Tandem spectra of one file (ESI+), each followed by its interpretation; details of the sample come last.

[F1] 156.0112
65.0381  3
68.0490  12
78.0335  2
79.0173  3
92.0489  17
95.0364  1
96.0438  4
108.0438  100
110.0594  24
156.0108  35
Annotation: Composition C6H6NO2S+; not identified further. Class: Benzene and substituted derivatives. Elutes at 4.1 min.
Peak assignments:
68.0490 = C4H6N+ loss of C2O2S
92.0489 = C6H6N+ loss of O2S
96.0438 = C5H6NO+ loss of COS
108.0438 = C6H6NO+ loss of OS
156.0108 = precursor

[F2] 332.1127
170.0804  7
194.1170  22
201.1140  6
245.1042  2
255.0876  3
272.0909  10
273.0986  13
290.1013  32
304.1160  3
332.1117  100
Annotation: Best ion formula, uncertain: C17H18NO6+. Elutes at 4.7 min.
Peak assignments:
170.0804 = C8H12NO3+
201.1140 = C13H15NO+•
272.0909 = C15H14NO4+ loss of C2H4O2
273.0986 = C15H15NO4+•
290.1013 = C15H16NO5+ loss of C2H2O
304.1160 = C16H18NO5+ loss of CO
332.1117 = precursor

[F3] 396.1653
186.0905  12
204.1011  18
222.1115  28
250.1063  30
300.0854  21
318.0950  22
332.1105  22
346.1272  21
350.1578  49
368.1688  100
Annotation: Ion C19H26NO8+, likely [M+H]+ of C19H25NO8; structure open. Elutes at 4.7 min.
Peak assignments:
186.0905 = C12H12NO+
204.1011 = C12H14NO2+
222.1115 = C12H16NO3+
250.1063 = C13H16NO4+
300.0854 = C16H14NO5+ loss of C3H12O3
318.0950 = C16H16NO6+ loss of C3H10O2
332.1105 = C17H18NO6+ loss of C2H8O2
346.1272 = C18H20NO6+ loss of CH6O2
350.1578 = C18H24NO6+ loss of CH2O2
368.1688 = C18H26NO7+ loss of CO

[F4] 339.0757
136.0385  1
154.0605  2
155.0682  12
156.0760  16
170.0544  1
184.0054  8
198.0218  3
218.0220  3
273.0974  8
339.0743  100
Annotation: Ion C13H15N4O5S+, likely [M+H]+ of C13H14N4O5S; structure open. Elutes at 5.1 min.
Candidates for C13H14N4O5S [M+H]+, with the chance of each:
COc1cc(NS(=O)(=O)c2ccc(NC=O)cc2)nc(OC)n1: 0.49
COc1cc(OC)nc(NS(=O)(=O)c2ccc(NC=O)cc2)n1 (in silico): 0.06
not listed: 0.45
Peak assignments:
136.0385 = C7H6NO2+
154.0605 = C6H8N3O2+
155.0682 = C6H9N3O2+•
156.0760 = C6H10N3O2+
170.0544 = C6H8N3O3+
184.0054 = C7H6NO3S+
198.0218 = C8H8NO3S+
218.0220 = C6H8N3O4S+
273.0974 = C13H13N4O3+ loss of H2O2S
339.0743 = precursor

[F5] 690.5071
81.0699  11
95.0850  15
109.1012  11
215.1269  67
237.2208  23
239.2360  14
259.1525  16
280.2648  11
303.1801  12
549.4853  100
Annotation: Level 3: PE 32:1 | C37H72NO8P | [M+H]+. Elutes at 6.2 min.
Peak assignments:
81.0699 = C6H9+
95.0850 = C7H11+
109.1012 = C8H13+
215.1269 = C11H19O4+
237.2208 = C16H29O+
239.2360 = C16H31O+
259.1525 = C13H23O5+
549.4853 = C35H65O4+

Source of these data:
Instrument: LTQ Orbitrap Elite
Run type: pooled QC
Title: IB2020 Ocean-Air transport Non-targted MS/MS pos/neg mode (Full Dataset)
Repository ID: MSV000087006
